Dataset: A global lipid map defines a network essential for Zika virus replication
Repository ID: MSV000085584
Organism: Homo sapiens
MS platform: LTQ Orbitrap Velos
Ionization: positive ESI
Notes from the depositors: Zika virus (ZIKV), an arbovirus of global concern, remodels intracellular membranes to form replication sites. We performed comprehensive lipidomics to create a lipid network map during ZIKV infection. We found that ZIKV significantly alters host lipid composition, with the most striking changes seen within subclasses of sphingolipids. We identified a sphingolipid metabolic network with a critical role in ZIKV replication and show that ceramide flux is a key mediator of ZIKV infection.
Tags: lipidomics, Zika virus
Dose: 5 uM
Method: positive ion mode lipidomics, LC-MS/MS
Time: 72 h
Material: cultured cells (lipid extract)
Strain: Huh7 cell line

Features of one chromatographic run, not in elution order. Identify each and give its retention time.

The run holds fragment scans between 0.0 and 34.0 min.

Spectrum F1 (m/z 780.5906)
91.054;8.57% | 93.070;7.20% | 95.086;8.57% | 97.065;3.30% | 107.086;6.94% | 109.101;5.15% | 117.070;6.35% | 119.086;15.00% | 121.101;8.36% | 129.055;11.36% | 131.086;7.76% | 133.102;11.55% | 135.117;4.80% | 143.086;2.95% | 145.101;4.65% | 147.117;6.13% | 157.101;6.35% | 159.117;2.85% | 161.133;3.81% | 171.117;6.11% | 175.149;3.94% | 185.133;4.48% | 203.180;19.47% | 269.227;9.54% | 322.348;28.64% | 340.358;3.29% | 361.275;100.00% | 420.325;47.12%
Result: Ion formula C45H83NO7P+; adduct and structure open. Class: Glycerophospholipids. RT 23.35 min.
Peak formulas, by exact mass: 420.325: C22H47NO4P+; 361.275: C23H37O3+; 322.348: C22H44N+; 269.227: C20H29+; 203.180: C15H23+; 185.133: C14H17+; 171.117: C13H15+; 157.101: C12H13+; 147.117: C11H15+; 145.101: C11H13+; 135.117: C10H15+; 133.102: C10H13+; 131.086: C10H11+; 129.055: C6H9O3+; 121.101: C9H13+; 119.086: C9H11+; 117.070: C9H9+; 109.101: C8H13+; 107.086: C8H11+; 95.086: C7H11+; 93.070: C7H9+; 91.054: C7H7+

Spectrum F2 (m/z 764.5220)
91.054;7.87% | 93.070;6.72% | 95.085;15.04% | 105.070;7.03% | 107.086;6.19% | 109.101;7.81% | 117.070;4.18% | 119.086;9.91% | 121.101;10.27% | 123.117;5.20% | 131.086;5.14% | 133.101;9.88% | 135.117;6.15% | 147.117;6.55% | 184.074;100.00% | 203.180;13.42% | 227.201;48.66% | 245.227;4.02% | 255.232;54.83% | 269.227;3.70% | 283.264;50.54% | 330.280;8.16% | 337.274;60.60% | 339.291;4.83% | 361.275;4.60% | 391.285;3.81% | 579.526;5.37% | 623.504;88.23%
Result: Ion formula C43H75NO8P+; adduct and structure open. Class: Glycerophospholipids. RT 18.36 min.
Peak formulas, by exact mass: 623.504: C41H67O4+; 361.275: C23H37O3+; 339.291: C21H39O3+; 337.274: C21H37O3+; 330.280: C22H36NO+; 283.264: C18H35O2+; 255.232: C16H31O2+; 245.227: C18H29+; 227.201: C14H27O2+; 203.180: C15H23+; 184.074: C5H15NO4P+; 147.117: C11H15+; 135.117: C10H15+; 133.101: C10H13+; 131.086: C10H11+; 123.117: C9H15+; 121.101: C9H13+; 119.086: C9H11+; 117.070: C9H9+; 109.101: C8H13+; 107.086: C8H11+; 105.070: C8H9+; 95.085: C7H11+; 93.070: C7H9+; 91.054: C7H7+

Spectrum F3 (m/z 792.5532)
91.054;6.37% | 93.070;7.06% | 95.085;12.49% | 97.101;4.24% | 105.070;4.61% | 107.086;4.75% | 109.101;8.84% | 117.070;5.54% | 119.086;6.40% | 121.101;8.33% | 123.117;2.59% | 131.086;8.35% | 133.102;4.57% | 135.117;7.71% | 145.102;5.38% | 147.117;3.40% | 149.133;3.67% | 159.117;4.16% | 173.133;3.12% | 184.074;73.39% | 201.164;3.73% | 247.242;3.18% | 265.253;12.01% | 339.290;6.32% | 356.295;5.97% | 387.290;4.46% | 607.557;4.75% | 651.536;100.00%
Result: Ion formula C45H79NO8P+; adduct and structure open. Class: Glycerophospholipids. RT 19.88 min.
Peak formulas, by exact mass: 651.536: C43H71O4+; 387.290: C25H39O3+; 356.295: C24H38NO+; 339.290: C21H39O3+; 265.253: C18H33O+; 184.074: C5H15NO4P+; 159.117: C12H15+; 145.102: C11H13+; 135.117: C10H15+; 133.102: C10H13+; 131.086: C10H11+; 121.101: C9H13+; 119.086: C9H11+; 117.070: C9H9+; 109.101: C8H13+; 107.086: C8H11+; 105.070: C8H9+; 97.101: C7H13+; 95.085: C7H11+; 93.070: C7H9+; 91.054: C7H7+

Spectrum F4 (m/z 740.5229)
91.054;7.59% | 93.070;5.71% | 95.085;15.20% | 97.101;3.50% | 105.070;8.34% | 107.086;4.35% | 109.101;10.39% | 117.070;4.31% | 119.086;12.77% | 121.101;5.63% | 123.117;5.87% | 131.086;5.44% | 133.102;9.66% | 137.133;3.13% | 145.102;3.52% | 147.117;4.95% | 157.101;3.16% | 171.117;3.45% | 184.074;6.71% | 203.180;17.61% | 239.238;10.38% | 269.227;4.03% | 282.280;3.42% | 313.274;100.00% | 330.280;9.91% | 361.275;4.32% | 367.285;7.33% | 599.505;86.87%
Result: Ion formula C41H75NO8P+; adduct and structure open. Class: Glycerophospholipids. RT 19.58 min.
Peak formulas, by exact mass: 599.505: C39H67O4+; 367.285: C22H39O4+; 361.275: C23H37O3+; 330.280: C22H36NO+; 313.274: C19H37O3+; 269.227: C20H29+; 239.238: C16H31O+; 203.180: C15H23+; 184.074: C5H15NO4P+; 147.117: C11H15+; 133.102: C10H13+; 131.086: C10H11+; 123.117: C9H15+; 121.101: C9H13+; 119.086: C9H11+; 117.070: C9H9+; 109.101: C8H13+; 107.086: C8H11+; 105.070: C8H9+; 95.085: C7H11+; 93.070: C7H9+; 91.054: C7H7+

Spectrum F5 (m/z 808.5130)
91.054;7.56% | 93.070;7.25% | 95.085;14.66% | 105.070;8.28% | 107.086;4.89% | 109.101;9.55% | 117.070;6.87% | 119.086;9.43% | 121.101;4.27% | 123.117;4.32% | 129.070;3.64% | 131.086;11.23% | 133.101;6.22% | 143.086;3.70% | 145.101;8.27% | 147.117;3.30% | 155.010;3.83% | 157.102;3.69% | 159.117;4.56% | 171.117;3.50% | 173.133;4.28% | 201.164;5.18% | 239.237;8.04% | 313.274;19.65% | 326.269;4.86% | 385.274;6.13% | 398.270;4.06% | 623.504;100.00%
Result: Fragments are those of a phosphatidylserine. Mass fits PS 38:6, C44H74NO10P, as [M+H]+. RT 15.31 min.
Peak formulas, by exact mass: 398.270: C25H36NO3+; 385.274: C25H37O3+; 326.269: C19H36NO3+; 313.274: C19H37O3+; 239.237: C16H31O+; 201.164: C15H21+; 173.133: C13H17+; 159.117: C12H15+; 145.101: C11H13+; 133.101: C10H13+; 131.086: C10H11+; 123.117: C9H15+; 121.101: C9H13+; 119.086: C9H11+; 117.070: C9H9+; 109.101: C8H13+; 107.086: C8H11+; 105.070: C8H9+; 95.085: C7H11+; 93.070: C7H9+; 91.054: C7H7+

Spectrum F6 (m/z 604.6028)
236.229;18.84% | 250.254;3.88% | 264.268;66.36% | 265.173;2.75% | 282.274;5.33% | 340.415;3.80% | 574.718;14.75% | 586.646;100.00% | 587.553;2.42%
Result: Lipid: Cer 18:1;O2/22:0 (C40H79NO3, [M+H-H2O]+). RT 24.82 min.
Peak formulas, by exact mass: 264.268: C18H34N+

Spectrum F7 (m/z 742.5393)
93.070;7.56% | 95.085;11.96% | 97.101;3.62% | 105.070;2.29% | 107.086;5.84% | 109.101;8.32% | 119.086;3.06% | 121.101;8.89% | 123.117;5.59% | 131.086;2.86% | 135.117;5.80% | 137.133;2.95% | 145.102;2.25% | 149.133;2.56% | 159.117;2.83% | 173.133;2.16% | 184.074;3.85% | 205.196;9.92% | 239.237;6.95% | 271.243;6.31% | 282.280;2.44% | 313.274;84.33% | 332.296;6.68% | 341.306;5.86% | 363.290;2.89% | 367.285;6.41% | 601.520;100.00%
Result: PE 36:3, C41H76NO8P, [M+H]+; phosphatidylethanolamine by its class-specific fragments. RT 21.01 min.
Peak formulas, by exact mass: 601.520: C39H69O4+; 367.285: C22H39O4+; 341.306: C21H41O3+; 332.296: C22H38NO+; 313.274: C19H37O3+; 271.243: C20H31+; 239.237: C16H31O+; 205.196: C15H25+; 135.117: C10H15+; 123.117: C9H15+; 121.101: C9H13+; 109.101: C8H13+; 107.086: C8H11+; 95.085: C7H11+; 93.070: C7H9+

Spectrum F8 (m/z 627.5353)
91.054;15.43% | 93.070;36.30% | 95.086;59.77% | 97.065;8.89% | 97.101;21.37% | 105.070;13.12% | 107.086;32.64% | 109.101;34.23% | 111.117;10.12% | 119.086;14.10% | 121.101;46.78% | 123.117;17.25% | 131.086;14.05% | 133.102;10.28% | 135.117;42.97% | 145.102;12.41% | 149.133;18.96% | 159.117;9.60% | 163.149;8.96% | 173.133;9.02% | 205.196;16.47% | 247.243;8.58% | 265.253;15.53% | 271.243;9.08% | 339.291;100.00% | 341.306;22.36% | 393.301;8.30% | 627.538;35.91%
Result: C41H71O4+; most likely C41H72O5 as [M+H-H2O]+. No structure assigned. Class: Glycerolipids. RT 17.22 min.
Peak formulas, by exact mass: 627.538: precursor; 393.301: C24H41O4+; 341.306: C21H41O3+; 339.291: C21H39O3+; 271.243: C20H31+; 265.253: C18H33O+; 247.243: C18H31+; 205.196: C15H25+; 173.133: C13H17+; 163.149: C12H19+; 159.117: C12H15+; 149.133: C11H17+; 145.102: C11H13+; 135.117: C10H15+; 133.102: C10H13+; 131.086: C10H11+; 123.117: C9H15+; 121.101: C9H13+; 119.086: C9H11+; 111.117: C8H15+; 109.101: C8H13+; 107.086: C8H11+; 105.070: C8H9+; 97.101: C7H13+; 97.065: C6H9O+; 95.086: C7H11+; 93.070: C7H9+; 91.054: C7H7+

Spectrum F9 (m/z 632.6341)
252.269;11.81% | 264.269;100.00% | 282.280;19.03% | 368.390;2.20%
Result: Cer 18:1;O2/24:0, C42H83NO3, [M+H-H2O]+; ceramide by its class-specific fragments. Double-bond positions are not determined. RT 25.61 min.
Peak formulas, by exact mass: 282.280: C18H36NO+; 264.269: C18H34N+; 252.269: C17H34N+

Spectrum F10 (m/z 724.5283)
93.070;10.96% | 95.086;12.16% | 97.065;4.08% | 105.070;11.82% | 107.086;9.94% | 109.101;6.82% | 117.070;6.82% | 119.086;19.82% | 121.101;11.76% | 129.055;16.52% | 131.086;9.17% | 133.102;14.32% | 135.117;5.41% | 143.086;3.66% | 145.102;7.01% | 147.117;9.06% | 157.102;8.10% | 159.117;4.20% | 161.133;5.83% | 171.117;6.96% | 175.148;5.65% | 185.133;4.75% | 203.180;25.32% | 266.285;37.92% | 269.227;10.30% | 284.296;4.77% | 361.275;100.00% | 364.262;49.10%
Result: Ion formula C41H75NO7P+; adduct and structure open. Class: Glycerophospholipids. RT 20.61 min.
Peak formulas, by exact mass: 364.262: C18H39NO4P+; 361.275: C23H37O3+; 284.296: C18H38NO+; 269.227: C20H29+; 266.285: C18H36N+; 203.180: C15H23+; 185.133: C14H17+; 175.148: C13H19+; 171.117: C13H15+; 161.133: C12H17+; 159.117: C12H15+; 157.102: C12H13+; 147.117: C11H15+; 145.102: C11H13+; 135.117: C10H15+; 133.102: C10H13+; 131.086: C10H11+; 129.055: C6H9O3+; 121.101: C9H13+; 119.086: C9H11+; 117.070: C9H9+; 109.101: C8H13+; 107.086: C8H11+; 105.070: C8H9+; 97.065: C6H9O+; 95.086: C7H11+; 93.070: C7H9+

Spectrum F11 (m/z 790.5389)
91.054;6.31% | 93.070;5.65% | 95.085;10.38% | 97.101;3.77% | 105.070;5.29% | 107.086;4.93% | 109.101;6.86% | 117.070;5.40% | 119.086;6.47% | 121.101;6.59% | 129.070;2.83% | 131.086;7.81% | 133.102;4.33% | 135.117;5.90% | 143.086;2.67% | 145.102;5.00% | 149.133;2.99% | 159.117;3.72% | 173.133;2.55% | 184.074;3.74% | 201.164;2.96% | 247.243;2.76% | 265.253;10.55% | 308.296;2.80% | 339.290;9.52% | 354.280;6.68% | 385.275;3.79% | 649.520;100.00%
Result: [M+H]+ of PE 40:7, C45H76NO8P (rule-based lipid annotation). RT 19.25 min.
Peak formulas, by exact mass: 649.520: C43H69O4+; 354.280: C24H36NO+; 339.290: C21H39O3+; 265.253: C18H33O+; 145.102: C11H13+; 135.117: C10H15+; 133.102: C10H13+; 131.086: C10H11+; 121.101: C9H13+; 119.086: C9H11+; 117.070: C9H9+; 109.101: C8H13+; 107.086: C8H11+; 105.070: C8H9+; 95.085: C7H11+; 93.070: C7H9+; 91.054: C7H7+

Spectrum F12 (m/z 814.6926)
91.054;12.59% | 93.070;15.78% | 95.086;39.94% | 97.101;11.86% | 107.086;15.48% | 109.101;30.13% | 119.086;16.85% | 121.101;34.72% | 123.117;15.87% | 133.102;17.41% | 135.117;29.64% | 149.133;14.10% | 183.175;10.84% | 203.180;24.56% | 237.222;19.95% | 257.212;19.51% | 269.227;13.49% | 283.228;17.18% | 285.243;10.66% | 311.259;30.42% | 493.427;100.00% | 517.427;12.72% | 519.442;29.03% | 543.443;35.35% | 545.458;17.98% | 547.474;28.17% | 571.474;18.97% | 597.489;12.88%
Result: triacylglycerol; TG 48:5; C51H88O6; [M+NH4]+. RT 26.15 min.
Peak formulas, by exact mass: 597.489: C39H65O4+; 571.474: C37H63O4+; 547.474: C35H63O4+; 545.458: C35H61O4+; 543.443: C35H59O4+; 519.442: C33H59O4+; 517.427: C33H57O4+; 493.427: C31H57O4+; 311.259: C19H35O3+; 285.243: C17H33O3+; 283.228: C17H31O3+; 269.227: C20H29+; 257.212: C15H29O3+; 237.222: C16H29O+; 203.180: C15H23+; 183.175: C12H23O+; 149.133: C11H17+; 135.117: C10H15+; 133.102: C10H13+; 123.117: C9H15+; 121.101: C9H13+; 119.086: C9H11+; 109.101: C8H13+; 107.086: C8H11+; 97.101: C7H13+; 95.086: C7H11+; 93.070: C7H9+; 91.054: C7H7+

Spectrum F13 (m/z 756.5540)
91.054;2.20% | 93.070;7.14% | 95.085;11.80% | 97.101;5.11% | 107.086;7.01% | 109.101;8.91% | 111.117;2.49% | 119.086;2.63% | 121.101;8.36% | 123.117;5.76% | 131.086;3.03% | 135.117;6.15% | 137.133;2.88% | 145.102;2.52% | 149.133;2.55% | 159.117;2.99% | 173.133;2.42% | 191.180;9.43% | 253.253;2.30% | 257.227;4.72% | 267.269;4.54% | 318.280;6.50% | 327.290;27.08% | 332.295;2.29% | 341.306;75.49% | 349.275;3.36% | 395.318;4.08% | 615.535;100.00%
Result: Level 3: PE 37:3 | C42H78NO8P | [M+H]+. RT 21.82 min.
Peak formulas, by exact mass: 615.535: C40H71O4+; 395.318: C24H43O4+; 341.306: C21H41O3+; 327.290: C20H39O3+; 318.280: C21H36NO+; 267.269: C18H35O+; 257.227: C19H29+; 191.180: C14H23+; 135.117: C10H15+; 123.117: C9H15+; 121.101: C9H13+; 109.101: C8H13+; 107.086: C8H11+; 97.101: C7H13+; 95.085: C7H11+; 93.070: C7H9+

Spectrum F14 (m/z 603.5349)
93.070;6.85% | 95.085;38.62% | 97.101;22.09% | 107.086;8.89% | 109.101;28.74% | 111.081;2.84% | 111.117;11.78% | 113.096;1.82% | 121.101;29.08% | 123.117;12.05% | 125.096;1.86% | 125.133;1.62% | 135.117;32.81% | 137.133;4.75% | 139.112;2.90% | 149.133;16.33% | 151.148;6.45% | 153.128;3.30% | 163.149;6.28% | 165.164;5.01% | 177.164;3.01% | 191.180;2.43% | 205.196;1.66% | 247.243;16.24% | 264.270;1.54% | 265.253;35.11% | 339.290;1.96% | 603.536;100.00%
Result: Ion formula C39H71O4+; adduct and structure open. Class: Glycerolipids. RT 23.59 min.
Peak formulas, by exact mass: 603.536: precursor; 339.290: C21H39O3+; 265.253: C18H33O+; 247.243: C18H31+; 205.196: C15H25+; 191.180: C14H23+; 177.164: C13H21+; 165.164: C12H21+; 163.149: C12H19+; 153.128: C10H17O+; 151.148: C11H19+; 149.133: C11H17+; 139.112: C9H15O+; 137.133: C10H17+; 135.117: C10H15+; 125.133: C9H17+; 125.096: C8H13O+; 123.117: C9H15+; 121.101: C9H13+; 113.096: C7H13O+; 111.117: C8H15+; 111.081: C7H11O+; 109.101: C8H13+; 107.086: C8H11+; 97.101: C7H13+; 95.085: C7H11+; 93.070: C7H9+

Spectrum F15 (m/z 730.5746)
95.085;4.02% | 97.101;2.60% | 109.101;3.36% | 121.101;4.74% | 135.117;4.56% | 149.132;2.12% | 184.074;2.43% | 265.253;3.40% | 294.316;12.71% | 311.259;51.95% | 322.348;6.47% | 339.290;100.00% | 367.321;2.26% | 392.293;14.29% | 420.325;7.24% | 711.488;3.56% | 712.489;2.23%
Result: Ion formula C41H81NO7P+; adduct and structure open. Class: Glycerophospholipids. RT 23.37 min.
Peak formulas, by exact mass: 420.325: C22H47NO4P+; 392.293: C20H43NO4P+; 339.290: C21H39O3+; 322.348: C22H44N+; 311.259: C19H35O3+; 294.316: C20H40N+; 135.117: C10H15+; 121.101: C9H13+; 95.085: C7H11+

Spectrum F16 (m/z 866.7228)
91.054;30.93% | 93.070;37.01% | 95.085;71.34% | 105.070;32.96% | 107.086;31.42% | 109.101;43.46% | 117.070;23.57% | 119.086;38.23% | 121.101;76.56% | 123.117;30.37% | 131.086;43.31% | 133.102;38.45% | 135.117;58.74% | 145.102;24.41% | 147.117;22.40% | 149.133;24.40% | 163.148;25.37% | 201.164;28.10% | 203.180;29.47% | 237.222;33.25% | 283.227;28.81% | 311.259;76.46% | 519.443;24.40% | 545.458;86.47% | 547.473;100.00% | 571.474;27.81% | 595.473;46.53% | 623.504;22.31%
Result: triacylglycerol; TG 52:7; C55H92O6; [M+NH4]+. RT 26.34 min.
Peak formulas, by exact mass: 623.504: C41H67O4+; 595.473: C39H63O4+; 571.474: C37H63O4+; 547.473: C35H63O4+; 545.458: C35H61O4+; 519.443: C33H59O4+; 311.259: C19H35O3+; 283.227: C17H31O3+; 237.222: C16H29O+; 203.180: C15H23+; 201.164: C15H21+; 163.148: C12H19+; 149.133: C11H17+; 147.117: C11H15+; 145.102: C11H13+; 135.117: C10H15+; 133.102: C10H13+; 131.086: C10H11+; 123.117: C9H15+; 121.101: C9H13+; 119.086: C9H11+; 117.070: C9H9+; 109.101: C8H13+; 107.086: C8H11+; 105.070: C8H9+; 95.085: C7H11+; 93.070: C7H9+; 91.054: C7H7+

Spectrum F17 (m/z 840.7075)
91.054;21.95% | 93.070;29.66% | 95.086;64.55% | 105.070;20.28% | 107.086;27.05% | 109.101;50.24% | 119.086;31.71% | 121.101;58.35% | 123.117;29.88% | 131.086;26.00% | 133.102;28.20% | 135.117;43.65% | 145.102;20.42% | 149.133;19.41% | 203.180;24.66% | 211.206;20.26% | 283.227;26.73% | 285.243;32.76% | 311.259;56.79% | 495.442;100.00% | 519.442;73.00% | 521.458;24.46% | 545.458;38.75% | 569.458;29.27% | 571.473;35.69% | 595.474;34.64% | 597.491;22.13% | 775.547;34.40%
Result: triacylglycerol; TG 50:6; C53H90O6; [M+NH4]+. Only the total of carbons and double bonds is known. RT 26.48 min.
Peak formulas, by exact mass: 597.491: C39H65O4+; 595.474: C39H63O4+; 571.473: C37H63O4+; 569.458: C37H61O4+; 545.458: C35H61O4+; 521.458: C33H61O4+; 519.442: C33H59O4+; 495.442: C31H59O4+; 311.259: C19H35O3+; 285.243: C17H33O3+; 283.227: C17H31O3+; 211.206: C14H27O+; 203.180: C15H23+; 149.133: C11H17+; 145.102: C11H13+; 135.117: C10H15+; 133.102: C10H13+; 131.086: C10H11+; 123.117: C9H15+; 121.101: C9H13+; 119.086: C9H11+; 109.101: C8H13+; 107.086: C8H11+; 105.070: C8H9+; 95.086: C7H11+; 93.070: C7H9+; 91.054: C7H7+

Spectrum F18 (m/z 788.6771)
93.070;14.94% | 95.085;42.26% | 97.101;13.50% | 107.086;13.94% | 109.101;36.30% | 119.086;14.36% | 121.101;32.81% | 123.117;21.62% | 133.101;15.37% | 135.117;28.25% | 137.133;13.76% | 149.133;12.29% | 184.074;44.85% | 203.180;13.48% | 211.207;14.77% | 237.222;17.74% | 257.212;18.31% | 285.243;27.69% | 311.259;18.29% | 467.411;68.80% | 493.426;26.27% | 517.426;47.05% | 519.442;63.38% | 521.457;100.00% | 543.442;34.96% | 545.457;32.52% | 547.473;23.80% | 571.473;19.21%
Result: Lipid: TG 46:4 (C49H86O6, [M+NH4]+). RT 26.17 min.
Peak formulas, by exact mass: 571.473: C37H63O4+; 547.473: C35H63O4+; 545.457: C35H61O4+; 543.442: C35H59O4+; 521.457: C33H61O4+; 519.442: C33H59O4+; 517.426: C33H57O4+; 493.426: C31H57O4+; 467.411: C29H55O4+; 311.259: C19H35O3+; 285.243: C17H33O3+; 257.212: C15H29O3+; 237.222: C16H29O+; 211.207: C14H27O+; 203.180: C15H23+; 149.133: C11H17+; 137.133: C10H17+; 135.117: C10H15+; 133.101: C10H13+; 123.117: C9H15+; 121.101: C9H13+; 119.086: C9H11+; 109.101: C8H13+; 107.086: C8H11+; 97.101: C7H13+; 95.085: C7H11+; 93.070: C7H9+

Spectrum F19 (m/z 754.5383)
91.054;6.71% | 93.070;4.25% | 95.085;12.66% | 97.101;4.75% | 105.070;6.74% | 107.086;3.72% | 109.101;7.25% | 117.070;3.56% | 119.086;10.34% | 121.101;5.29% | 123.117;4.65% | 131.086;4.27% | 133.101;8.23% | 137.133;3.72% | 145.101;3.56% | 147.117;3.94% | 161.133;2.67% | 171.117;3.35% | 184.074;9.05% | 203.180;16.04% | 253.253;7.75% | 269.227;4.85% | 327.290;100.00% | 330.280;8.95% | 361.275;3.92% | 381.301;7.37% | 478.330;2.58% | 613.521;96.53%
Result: Ion formula C42H77NO8P+; adduct and structure open. Class: Glycerophospholipids. RT 20.71 min.
Peak formulas, by exact mass: 613.521: C40H69O4+; 381.301: C23H41O4+; 330.280: C22H36NO+; 327.290: C20H39O3+; 269.227: C20H29+; 253.253: C17H33O+; 203.180: C15H23+; 184.074: C5H15NO4P+; 133.101: C10H13+; 131.086: C10H11+; 123.117: C9H15+; 121.101: C9H13+; 119.086: C9H11+; 109.101: C8H13+; 105.070: C8H9+; 97.101: C7H13+; 95.085: C7H11+; 93.070: C7H9+; 91.054: C7H7+

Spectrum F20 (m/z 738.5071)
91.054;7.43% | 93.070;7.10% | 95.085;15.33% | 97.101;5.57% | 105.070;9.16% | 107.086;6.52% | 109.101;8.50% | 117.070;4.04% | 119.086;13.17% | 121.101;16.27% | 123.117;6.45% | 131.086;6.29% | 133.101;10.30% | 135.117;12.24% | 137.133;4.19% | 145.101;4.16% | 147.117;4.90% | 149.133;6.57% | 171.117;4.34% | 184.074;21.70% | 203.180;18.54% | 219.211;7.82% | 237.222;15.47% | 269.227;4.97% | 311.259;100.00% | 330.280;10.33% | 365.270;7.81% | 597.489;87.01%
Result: Ion formula C41H73NO8P+; adduct and structure open. Class: Glycerophospholipids. RT 17.80 min.
Peak formulas, by exact mass: 597.489: C39H65O4+; 365.270: C22H37O4+; 330.280: C22H36NO+; 311.259: C19H35O3+; 269.227: C20H29+; 237.222: C16H29O+; 219.211: C16H27+; 203.180: C15H23+; 184.074: C5H15NO4P+; 171.117: C13H15+; 149.133: C11H17+; 147.117: C11H15+; 145.101: C11H13+; 137.133: C10H17+; 135.117: C10H15+; 133.101: C10H13+; 131.086: C10H11+; 123.117: C9H15+; 121.101: C9H13+; 119.086: C9H11+; 117.070: C9H9+; 109.101: C8H13+; 107.086: C8H11+; 105.070: C8H9+; 97.101: C7H13+; 95.085: C7H11+; 93.070: C7H9+; 91.054: C7H7+

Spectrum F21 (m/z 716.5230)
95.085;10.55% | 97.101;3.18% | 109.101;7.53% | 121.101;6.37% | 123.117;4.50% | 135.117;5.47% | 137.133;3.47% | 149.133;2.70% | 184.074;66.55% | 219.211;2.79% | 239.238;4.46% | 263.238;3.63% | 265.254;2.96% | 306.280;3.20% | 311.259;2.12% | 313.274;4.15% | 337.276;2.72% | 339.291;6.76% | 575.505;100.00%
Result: Ion formula C39H75NO8P+; adduct and structure open. Class: Glycerophospholipids. RT 20.16 min.
Peak formulas, by exact mass: 575.505: C37H67O4+; 339.291: C21H39O3+; 313.274: C19H37O3+; 239.238: C16H31O+; 184.074: C5H15NO4P+; 135.117: C10H15+; 123.117: C9H15+; 121.101: C9H13+; 109.101: C8H13+; 95.085: C7H11+
